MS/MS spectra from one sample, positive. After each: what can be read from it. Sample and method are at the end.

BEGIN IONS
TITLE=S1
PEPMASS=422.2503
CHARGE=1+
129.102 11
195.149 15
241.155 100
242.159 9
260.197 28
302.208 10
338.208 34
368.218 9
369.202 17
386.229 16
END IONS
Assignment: Ion C18H36N3O8+, likely [M+H]+ of C18H35N3O8; structure open. Eluted at 36 s.
Peak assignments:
195.149 = C11H19N2O+
241.155 = C12H21N2O3+
260.197 = C12H26N3O3+
302.208 = C14H28N3O4+
338.208 = C17H28N3O4+ (CH8O4 lost)
368.218 = C18H30N3O5+ (3 H2O lost)
369.202 = C18H29N2O6+ (2 H2O + NH3 lost)
386.229 = C18H32N3O6+ (2 H2O lost)

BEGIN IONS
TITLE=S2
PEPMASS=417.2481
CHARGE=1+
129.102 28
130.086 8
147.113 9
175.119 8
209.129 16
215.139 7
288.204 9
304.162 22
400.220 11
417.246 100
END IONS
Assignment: Ion formula C17H33N6O6+; adduct and structure open. Eluted at 38 s.
Peak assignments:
130.086 = C6H12NO2+
147.113 = C6H15N2O2+
175.119 = C6H15N4O2+
209.129 = C11H17N2O2+
215.139 = C10H19N2O3+
288.204 = C12H26N5O3+
304.162 = C11H22N5O5+
400.220 = C17H30N5O6+ (NH3 lost)
417.246 = C17H33N6O6+ (precursor)

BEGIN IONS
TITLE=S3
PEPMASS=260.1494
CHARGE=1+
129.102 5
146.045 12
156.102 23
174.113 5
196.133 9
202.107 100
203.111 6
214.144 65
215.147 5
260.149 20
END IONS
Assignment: Ion C12H22NO5+, likely [M+H]+ of C12H21NO5; structure open. Eluted at 49 s.
Peak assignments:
146.045 = C5H8NO4+
156.102 = C8H14NO2+
174.113 = C8H16NO3+ (C4H6O2 lost)
196.133 = C11H18NO2+ (CH2O2 + H2O lost)
202.107 = C9H16NO4+ (C3H6O lost)
214.144 = C11H20NO3+ (CH2O2 lost)
260.149 = C12H22NO5+ (precursor)

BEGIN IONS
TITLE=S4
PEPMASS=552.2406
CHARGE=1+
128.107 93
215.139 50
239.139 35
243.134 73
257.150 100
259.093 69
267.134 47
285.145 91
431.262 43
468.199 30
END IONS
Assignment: Ion C22H38N3O13+, likely [M+H]+ of C22H37N3O13; structure open. Eluted at 75 s.
Peak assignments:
128.107 = C7H14NO+
215.139 = C10H19N2O3+
239.139 = C12H19N2O3+
243.134 = C11H19N2O4+
257.150 = C12H21N2O4+
259.093 = C10H15N2O6+
267.134 = C13H19N2O4+
285.145 = C13H21N2O5+
468.199 = C21H30N3O9+ (CH8O4 lost)

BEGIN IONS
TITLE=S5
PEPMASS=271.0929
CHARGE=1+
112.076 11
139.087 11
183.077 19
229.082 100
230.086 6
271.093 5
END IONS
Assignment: Ion C11H15N2O6+, likely [M+H]+ of C11H14N2O6; structure open. Eluted at 95 s.
Peak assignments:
112.076 = C6H10NO+
139.087 = C7H11N2O+
183.077 = C8H11N2O3+ (C3H4O3 lost)
229.082 = C9H13N2O5+ (C2H2O lost)
271.093 = C11H15N2O6+ (precursor)

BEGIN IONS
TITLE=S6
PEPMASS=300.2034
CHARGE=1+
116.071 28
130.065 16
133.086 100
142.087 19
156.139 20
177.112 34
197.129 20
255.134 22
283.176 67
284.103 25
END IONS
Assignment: Ion formula C12H30NO7+; adduct and structure open. Eluted at 97 s.
Peak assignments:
133.086 = C6H13O3+
156.139 = C9H18NO+
283.176 = C12H27O7+ (NH3 lost)

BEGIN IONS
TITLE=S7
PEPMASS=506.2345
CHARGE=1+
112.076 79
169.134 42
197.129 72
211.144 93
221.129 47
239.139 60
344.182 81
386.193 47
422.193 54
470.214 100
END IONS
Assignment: Ion C21H36N3O11+, likely [M+H]+ of C21H35N3O11; structure open. Eluted at 104 s.
Peak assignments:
112.076 = C6H10NO+
169.134 = C9H17N2O+
197.129 = C10H17N2O2+
211.144 = C11H19N2O2+
221.129 = C12H17N2O2+
239.139 = C12H19N2O3+
344.182 = C15H26N3O6+
386.193 = C17H28N3O7+
422.193 = C20H28N3O7+ (CH8O4 lost)
470.214 = C21H32N3O9+ (2 H2O lost)

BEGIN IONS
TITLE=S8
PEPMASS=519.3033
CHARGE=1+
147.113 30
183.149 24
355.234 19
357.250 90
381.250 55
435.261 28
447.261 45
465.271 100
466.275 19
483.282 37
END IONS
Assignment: Ion C23H43N4O9+, likely [M+H]+ of C23H42N4O9; structure open. Eluted at 107 s.
Peak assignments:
147.113 = C6H15N2O2+
183.149 = C10H19N2O+
355.234 = C17H31N4O4+
357.250 = C17H33N4O4+
381.250 = C19H33N4O4+
465.271 = C23H37N4O6+ (3 H2O lost)
483.282 = C23H39N4O7+ (2 H2O lost)

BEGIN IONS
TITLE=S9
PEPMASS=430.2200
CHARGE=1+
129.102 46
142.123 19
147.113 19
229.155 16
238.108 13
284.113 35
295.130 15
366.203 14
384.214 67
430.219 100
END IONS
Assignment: Ion C19H32N3O8+, likely [M+H]+ of C19H31N3O8; structure open. Eluted at 109 s.
Peak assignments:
142.123 = C8H16NO+
147.113 = C6H15N2O2+
229.155 = C11H21N2O3+
238.108 = C12H16NO4+
284.113 = C13H18NO6+
295.130 = C14H19N2O5+
366.203 = C18H28N3O5+ (CH2O2 + H2O lost)
384.214 = C18H30N3O6+ (CH2O2 lost)
430.219 = C19H32N3O8+ (precursor)

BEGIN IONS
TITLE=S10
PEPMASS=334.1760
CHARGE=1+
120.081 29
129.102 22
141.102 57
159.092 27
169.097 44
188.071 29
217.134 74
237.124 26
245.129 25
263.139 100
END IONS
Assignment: Ion C17H24N3O4+, likely [M+H]+ of C17H23N3O4; structure open. Eluted at 125 s.
Peak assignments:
141.102 = C7H13N2O+
159.092 = C10H11N2+
169.097 = C8H13N2O2+
188.071 = C11H10NO2+
217.134 = C13H17N2O+
237.124 = C12H17N2O3+ (C5H7NO lost)
245.129 = C14H17N2O2+ (C3H7NO2 lost)
263.139 = C14H19N2O3+ (C3H5NO lost)

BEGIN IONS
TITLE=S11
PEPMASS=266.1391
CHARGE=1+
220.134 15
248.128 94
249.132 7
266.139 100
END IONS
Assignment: Ion formula C14H20NO4+; adduct and structure open. Eluted at 127 s.
Peak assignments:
220.134 = C13H18NO2+ (CH2O2 lost)
248.128 = C14H18NO3+ (H2O lost)
266.139 = C14H20NO4+ (precursor)

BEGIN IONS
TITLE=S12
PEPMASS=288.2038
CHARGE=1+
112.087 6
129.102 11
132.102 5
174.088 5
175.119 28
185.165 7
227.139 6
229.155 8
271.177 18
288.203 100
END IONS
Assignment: Ion C12H26N5O3+, likely [M+H]+ of C12H25N5O3; structure open. Eluted at 127 s.
Peak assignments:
112.087 = C5H10N3+
132.102 = C6H14NO2+
174.088 = C6H12N3O3+
175.119 = C6H15N4O2+
185.165 = C10H21N2O+
227.139 = C11H19N2O3+ (CH7N3 lost)
229.155 = C11H21N2O3+ (CH5N3 lost)
271.177 = C12H23N4O3+ (NH3 lost)
288.203 = C12H26N5O3+ (precursor)

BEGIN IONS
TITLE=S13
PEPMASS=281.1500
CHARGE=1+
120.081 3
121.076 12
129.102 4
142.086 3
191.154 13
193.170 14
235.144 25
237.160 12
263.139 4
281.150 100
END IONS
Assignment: Ion C14H21N2O4+, likely [M+H]+ of C14H20N2O4; structure open. Likely class: Carboxylic acids and derivatives. Eluted at 131 s.
Peak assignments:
121.076 = C7H9N2+
142.086 = C7H12NO2+
191.154 = C12H19N2+ (C2H2O4 lost)
193.170 = C12H21N2+ (C2O4 lost)
235.144 = C13H19N2O2+ (CH2O2 lost)
237.160 = C13H21N2O2+ (CO2 lost)
263.139 = C14H19N2O3+ (H2O lost)
281.150 = C14H21N2O4+ (precursor)

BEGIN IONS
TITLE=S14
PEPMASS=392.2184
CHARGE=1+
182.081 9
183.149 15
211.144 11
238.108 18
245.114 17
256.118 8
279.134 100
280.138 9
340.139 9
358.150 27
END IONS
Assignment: Ion formula C20H30N3O5+; adduct and structure open. May be an in-source fragment. Eluted at 132 s.
Peak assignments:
182.081 = C9H12NO3+
183.149 = C10H19N2O+
211.144 = C11H19N2O2+
238.108 = C12H16NO4+
245.114 = C10H17N2O5+
256.118 = C12H18NO5+
279.134 = C14H19N2O4+

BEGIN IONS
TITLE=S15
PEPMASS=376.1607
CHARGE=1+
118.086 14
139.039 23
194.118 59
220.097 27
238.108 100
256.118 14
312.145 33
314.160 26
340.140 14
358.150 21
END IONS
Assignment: Ion formula C16H26NO9+; adduct and structure open. Eluted at 132 s.
Peak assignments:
118.086 = C5H12NO2+
139.039 = C7H7O3+
194.118 = C11H16NO2+
238.108 = C12H16NO4+
256.118 = C12H18NO5+
312.145 = C15H22NO6+ (CH2O2 + H2O lost)
314.160 = C15H24NO6+ (CH2O3 lost)
340.140 = C16H22NO7+ (2 H2O lost)
358.150 = C16H24NO8+ (H2O lost)

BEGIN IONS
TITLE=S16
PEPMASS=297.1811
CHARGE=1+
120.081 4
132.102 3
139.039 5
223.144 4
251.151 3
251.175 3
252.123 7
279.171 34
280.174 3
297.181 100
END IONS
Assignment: Ion formula C15H25N2O4+; adduct and structure open. Eluted at 161 s.
Peak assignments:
132.102 = C6H14NO2+
139.039 = C7H7O3+
223.144 = C12H19N2O2+ (C3H6O2 lost)
251.175 = C14H23N2O2+ (CH2O2 lost)
252.123 = C13H18NO4+ (C2H7N lost)
279.171 = C15H23N2O3+ (H2O lost)
297.181 = C15H25N2O4+ (precursor)

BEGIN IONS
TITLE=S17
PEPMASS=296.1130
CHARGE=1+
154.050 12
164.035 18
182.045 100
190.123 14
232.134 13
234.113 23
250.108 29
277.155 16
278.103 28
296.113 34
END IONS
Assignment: Ion formula C14H18NO6+; adduct and structure open. Eluted at 173 s.
Peak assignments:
154.050 = C7H8NO3+
164.035 = C8H6NO3+
182.045 = C8H8NO4+
190.123 = C12H16NO+
234.113 = C13H16NO3+ (CH2O3 lost)
250.108 = C13H16NO4+ (CH2O2 lost)
278.103 = C14H16NO5+ (H2O lost)
296.113 = C14H18NO6+ (precursor)

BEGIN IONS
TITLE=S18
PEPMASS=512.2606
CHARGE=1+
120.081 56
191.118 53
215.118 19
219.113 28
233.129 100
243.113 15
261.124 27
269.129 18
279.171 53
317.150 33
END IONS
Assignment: Ion C24H38N3O9+, likely [M+H]+ of C24H37N3O9; structure open. Eluted at 184 s.
Peak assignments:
191.118 = C11H15N2O+
215.118 = C13H15N2O+
219.113 = C12H15N2O2+
233.129 = C13H17N2O2+
243.113 = C14H15N2O2+
261.124 = C14H17N2O3+
269.129 = C16H17N2O2+
279.171 = C15H23N2O3+
317.150 = C17H21N2O4+

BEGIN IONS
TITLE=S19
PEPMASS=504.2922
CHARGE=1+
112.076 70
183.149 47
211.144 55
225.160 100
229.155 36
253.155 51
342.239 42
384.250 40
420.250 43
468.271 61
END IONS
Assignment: Ion C23H42N3O9+, likely [M+H]+ of C23H41N3O9; structure open. Eluted at 187 s.
Peak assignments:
112.076 = C6H10NO+
183.149 = C10H19N2O+
211.144 = C11H19N2O2+
225.160 = C12H21N2O2+
229.155 = C11H21N2O3+
253.155 = C13H21N2O3+
342.239 = C17H32N3O4+
384.250 = C19H34N3O5+
420.250 = C22H34N3O5+ (CH8O4 lost)
468.271 = C23H38N3O7+ (2 H2O lost)

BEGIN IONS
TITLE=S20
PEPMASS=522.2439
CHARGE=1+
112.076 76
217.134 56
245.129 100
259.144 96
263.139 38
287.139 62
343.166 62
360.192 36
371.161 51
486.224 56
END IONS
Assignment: Ion C25H36N3O9+, likely [M+H]+ of C25H35N3O9; structure open. Eluted at 187 s.
Peak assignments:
112.076 = C6H10NO+
217.134 = C13H17N2O+
245.129 = C14H17N2O2+
259.144 = C15H19N2O2+
263.139 = C14H19N2O3+
287.139 = C16H19N2O3+
343.166 = C19H23N2O4+
360.192 = C19H26N3O4+
371.161 = C20H23N2O5+
486.224 = C25H32N3O7+ (2 H2O lost)
Chance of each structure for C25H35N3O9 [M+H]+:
O=C(CN1CCCC1C(=O)NC(Cc1ccccc1)C(=O)N1CCCC1C(=O)O)C(O)C(O)C(O)CO (in silico) 0.16
not listed 0.84

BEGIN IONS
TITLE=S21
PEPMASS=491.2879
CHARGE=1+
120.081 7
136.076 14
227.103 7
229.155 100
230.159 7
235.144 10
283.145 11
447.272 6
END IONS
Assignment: Ion C25H39N4O6+, likely [M+H]+ of C25H38N4O6; structure open. Likely class: Carboxylic acids and derivatives. Eluted at 191 s.
Peak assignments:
136.076 = C8H10NO+
227.103 = C10H15N2O4+
229.155 = C11H21N2O3+
235.144 = C13H19N2O2+
283.145 = C17H19N2O2+
Chance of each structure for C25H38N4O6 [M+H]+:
tyrosyl-l-valyl-l-prolyl-l-leucine, CC(C)CC(NC(=O)C1CCCN1C(=O)C(NC(=O)C(N)Cc1ccc(O)cc1)C(C)C)C(=O)O 0.46
CCC(C)C(NC(=O)C1CCCN1C(=O)C(NC(=O)C(N)Cc1ccc(O)cc1)C(C)C)C(=O)O (in silico) 0.09
not listed 0.45

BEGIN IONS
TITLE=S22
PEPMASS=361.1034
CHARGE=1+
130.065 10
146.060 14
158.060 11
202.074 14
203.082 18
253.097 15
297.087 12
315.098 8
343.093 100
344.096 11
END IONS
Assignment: Ion C17H17N2O7+, likely [M+H]+ of C17H16N2O7; structure open. Eluted at 209 s.
Peak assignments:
130.065 = C9H8N+
146.060 = C9H8NO+
158.060 = C10H8NO+
202.074 = C11H10N2O2+•
203.082 = C11H11N2O2+
253.097 = C15H13N2O2+
297.087 = C16H13N2O4+ (CH2O2 + H2O lost)
315.098 = C16H15N2O5+ (CH2O2 lost)
343.093 = C17H15N2O6+ (H2O lost)

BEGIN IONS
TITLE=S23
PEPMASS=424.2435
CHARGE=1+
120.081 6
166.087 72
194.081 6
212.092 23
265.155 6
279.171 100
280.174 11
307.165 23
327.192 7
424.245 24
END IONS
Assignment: Ion formula C21H34N3O6+; adduct and structure open. Eluted at 221 s.
Peak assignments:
166.087 = C9H12NO2+
194.081 = C10H12NO3+
212.092 = C10H14NO4+
265.155 = C14H21N2O3+
279.171 = C15H23N2O3+
307.165 = C16H23N2O4+
327.192 = C16H27N2O5+ (C5H7NO lost)
424.245 = C21H34N3O6+ (precursor)

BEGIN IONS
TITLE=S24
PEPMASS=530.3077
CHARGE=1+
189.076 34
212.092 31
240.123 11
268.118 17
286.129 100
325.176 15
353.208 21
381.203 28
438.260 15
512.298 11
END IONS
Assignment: Ion C25H44N3O9+, likely [M+H]+ of C25H43N3O9; structure open. Eluted at 223 s.
Peak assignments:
189.076 = C8H13O5+
212.092 = C10H14NO4+
240.123 = C12H18NO4+
268.118 = C13H18NO5+
286.129 = C13H20NO6+
325.176 = C16H25N2O5+
353.208 = C18H29N2O5+
381.203 = C19H29N2O6+
438.260 = C22H36N3O6+ (C3H8O3 lost)
512.298 = C25H42N3O8+ (H2O lost)

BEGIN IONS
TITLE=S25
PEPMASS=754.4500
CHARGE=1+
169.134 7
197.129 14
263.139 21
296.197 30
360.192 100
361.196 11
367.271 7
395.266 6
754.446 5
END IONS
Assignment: Ion formula C39H60N7O8+; adduct and structure open. Eluted at 230 s.
Peak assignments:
169.134 = C9H17N2O+
197.129 = C10H17N2O2+
263.139 = C14H19N2O3+
296.197 = C15H26N3O3+
367.271 = C19H35N4O3+
754.446 = C39H60N7O8+ (precursor)

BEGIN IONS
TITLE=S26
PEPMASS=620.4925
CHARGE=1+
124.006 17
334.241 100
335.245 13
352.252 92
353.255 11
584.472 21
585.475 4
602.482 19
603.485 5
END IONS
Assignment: Ion C34H70NO6S+, likely [M+H]+ of C34H69NO6S; structure open. Eluted at 648 s.
Peak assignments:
124.006 = C2H6NO3S+
334.241 = C17H36NO3S+
352.252 = C17H38NO4S+
584.472 = C34H66NO4S+ (2 H2O lost)
602.482 = C34H68NO5S+ (H2O lost)
Chance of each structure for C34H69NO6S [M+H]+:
Sulfobacin A, CC(C)CCCCCCCCCCCC(O)CC(=O)NC(CS(=O)(=O)O)C(O)CCCCCCCCCCCC(C)C 0.30
CCCCCCCCCCCCCCCC(O)C(=O)NC(CS(=O)(=O)O)C(O)CCCCCCCCCCCCCC 0.08
not listed 0.62

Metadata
Sample origin: Variovorax sp. GV051
MS platform: Q Exactive
Extract: methanol-water (1:1)
Medium: R2A
Strain: Variovorax sp. GV051
Method: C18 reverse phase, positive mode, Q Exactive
Material: culture supernatant
Study: Populus trees 153 microbial isolates
